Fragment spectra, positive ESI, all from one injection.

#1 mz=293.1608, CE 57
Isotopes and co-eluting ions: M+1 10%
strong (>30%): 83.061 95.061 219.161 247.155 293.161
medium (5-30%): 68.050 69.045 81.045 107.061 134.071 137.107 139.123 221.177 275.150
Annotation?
Tentative composition C14H21N4O3+. (p = 0.52). Observed at 2.3 min.
Peaks: 68.050 C4H6N+; 69.045 C3H5N2+; 81.045 C4H5N2+; 83.061 C4H7N2+; 95.061 C5H7N2+ (loss of C9H14N2O3); 107.061 C6H7N2+ (loss of C8H14N2O3); 134.071 C7H8N3+ (loss of C7H13NO3); 137.107 C8H13N2+ (loss of C6H8N2O3); 139.123 C8H15N2+ (loss of C6H6N2O3); 219.161 C12H19N4+ (loss of C2H2O3); 221.177 C12H21N4+ (loss of C2O3); 247.155 C13H19N4O+ (loss of CH2O2); 293.161 C14H21N4O3+ precursor

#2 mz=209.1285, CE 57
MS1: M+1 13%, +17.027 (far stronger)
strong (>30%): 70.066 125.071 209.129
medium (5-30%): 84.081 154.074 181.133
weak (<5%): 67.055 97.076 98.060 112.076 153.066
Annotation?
Composition C11H17N2O2+; not identified further. Likely class: Carboxylic acids and derivatives. (p = 0.99). Observed at 2.4 min.
Peaks: 67.055 C5H7+ (loss of C6H10N2O2); 70.066 C4H8N+ (loss of C7H9NO2); 84.081 C5H10N+ (loss of C6H7NO2); 98.060 C5H8NO+ (loss of C6H9NO); 112.076 C6H10NO+ (loss of C5H7NO); 125.071 C6H9N2O+ (loss of C5H8O); 153.066 C7H9N2O2+ (loss of C4H8); 154.074 C7H10N2O2+•; 181.133 C10H17N2O+ (loss of CO); 209.129 C11H17N2O2+ precursor

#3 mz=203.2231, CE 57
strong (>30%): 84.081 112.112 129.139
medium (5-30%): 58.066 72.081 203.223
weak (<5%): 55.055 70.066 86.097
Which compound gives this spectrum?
Spermine, C10H26N4, [M+H]+, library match (level 2). SMILES NCCCNCCCCNCCCN. Class: Organonitrogen compounds. Observed at 2.3 min.
Peaks: 58.066 C3H8N+ (loss of C7H19N3); 70.066 C4H8N+ (loss of C6H19N3); 72.081 C4H10N+ (loss of C6H17N3); 84.081 C5H10N+ (loss of C5H17N3); 129.139 C7H17N2+ from *CCCCNCCCN; 203.223 C10H27N4+ precursor

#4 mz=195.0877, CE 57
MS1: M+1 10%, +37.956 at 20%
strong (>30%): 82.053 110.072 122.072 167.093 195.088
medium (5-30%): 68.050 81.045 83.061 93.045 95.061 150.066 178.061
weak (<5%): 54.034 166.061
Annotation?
Composition C8H11N4O2+; not identified further. Likely class: Carboxylic acids and derivatives. (p = 1.00). Observed at 2.4 min.
Peaks: 54.034 C3H4N+ (loss of C5H7N3O2); 68.050 C4H6N+ (loss of C4H5N3O2); 81.045 C4H5N2+ (loss of C4H6N2O2); 83.061 C4H7N2+ (loss of C4H4N2O2); 93.045 C5H5N2+ (loss of C3H6N2O2); 95.061 C5H7N2+ (loss of C3H4N2O2); 110.072 C5H8N3+ (loss of C3H3NO2); 122.072 C6H8N3+ (loss of C2H3NO2); 150.066 C7H8N3O+ (loss of CH3NO); 166.061 C7H8N3O2+ (loss of CH3N); 167.093 C7H11N4O+ (loss of CO); 178.061 C8H8N3O2+ (loss of NH3); 195.088 C8H11N4O2+ precursor

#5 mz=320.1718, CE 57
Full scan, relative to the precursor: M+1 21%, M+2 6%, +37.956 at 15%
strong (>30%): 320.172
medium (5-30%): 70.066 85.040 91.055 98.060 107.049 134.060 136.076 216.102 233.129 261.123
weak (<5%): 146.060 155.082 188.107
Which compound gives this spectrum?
Likely formula C15H21N5O3 ([M+H]+, ion C15H22N5O3+). (p = 0.98). Observed at 2.3 min.
Possible structures for C15H21N5O3 [M+H]+ (probability): N=C(N)NCCCC1NC(=O)C(Cc2ccc(O)cc2)NC1=O (50%); not listed (50%)
Peaks: 70.066 C4H8N+; 85.040 C3H5N2O+; 91.055 C7H7+; 98.060 C5H8NO+; 107.049 C7H7O+; 134.060 C8H8NO+ (loss of C7H14N4O2); 136.076 C8H10NO+ (loss of C7H12N4O2); 146.060 C9H8NO+ (loss of C6H14N4O2); 155.082 C7H11N2O2+ (loss of C8H11N3O); 188.107 C12H14NO+ (loss of C3H8N4O2); 216.102 C13H14NO2+ (loss of C2H8N4O); 233.129 C13H17N2O2+ (loss of C2H5N3O); 261.123 C14H17N2O3+ (loss of CH5N3); 320.172 C15H22N5O3+ precursor

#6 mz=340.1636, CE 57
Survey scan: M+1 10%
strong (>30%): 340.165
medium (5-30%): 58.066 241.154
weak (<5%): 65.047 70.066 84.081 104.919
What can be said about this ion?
Likely formula C14H27N3O4 ([M+K]+, ion C14H27KN3O4+). This ion alone may not settle the call. (p = 0.92). Observed at 2.4 min.
Peaks: 58.066 C3H8N+; 70.066 C4H8N+; 84.081 C5H10N+; 340.165 C14H27KN3O4+ precursor

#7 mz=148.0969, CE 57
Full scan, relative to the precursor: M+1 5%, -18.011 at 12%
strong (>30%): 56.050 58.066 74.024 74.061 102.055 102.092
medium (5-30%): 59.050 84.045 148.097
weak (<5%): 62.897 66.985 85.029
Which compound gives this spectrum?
Composition C6H14NO3+; not identified further. Likely class: Carboxylic acids and derivatives. (p = 1.00). Observed at 2.4 min.
Peaks: 56.050 C3H6N+ (loss of C3H8O3); 58.066 C3H8N+ (loss of C3H6O3); 59.050 C3H7O+ (loss of C3H7NO2); 74.024 C2H4NO2+ (loss of C4H10O); 74.061 C3H8NO+ (loss of C3H6O2); 84.045 C4H6NO+ (loss of C2H8O2); 102.055 C4H8NO2+ (loss of C2H6O); 102.092 C5H12NO+ (loss of CH2O2); 148.097 C6H14NO3+ precursor

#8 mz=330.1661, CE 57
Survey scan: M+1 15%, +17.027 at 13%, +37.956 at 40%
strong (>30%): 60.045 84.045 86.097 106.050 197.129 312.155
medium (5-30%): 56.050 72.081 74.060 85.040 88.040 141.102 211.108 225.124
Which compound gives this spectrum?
Composition C14H24N3O6+; not identified further. (p = 0.99). Observed at 2.4 min.
Peaks: 56.050 C3H6N+; 60.045 C2H6NO+; 72.081 C4H10N+; 74.060 C3H8NO+; 84.045 C4H6NO+; 85.040 C3H5N2O+; 86.097 C5H12N+; 88.040 C3H6NO2+; 106.050 C3H8NO3+; 141.102 C7H13N2O+ (loss of C7H11NO5); 197.129 C10H17N2O2+ (loss of C4H7NO4); 211.108 C10H15N2O3+ (loss of C4H9NO3); 225.124 C11H17N2O3+ (loss of C3H7NO3)

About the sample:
Mass spectrometer: Thermo Q Exactive HF hybrid Orbitrap
Treatment: Ranitidinehydrochloride
Dose: 20 µM
Medium: Brain Heart Infusion
Material: bacterial growth medium
Run type: medium control
Study: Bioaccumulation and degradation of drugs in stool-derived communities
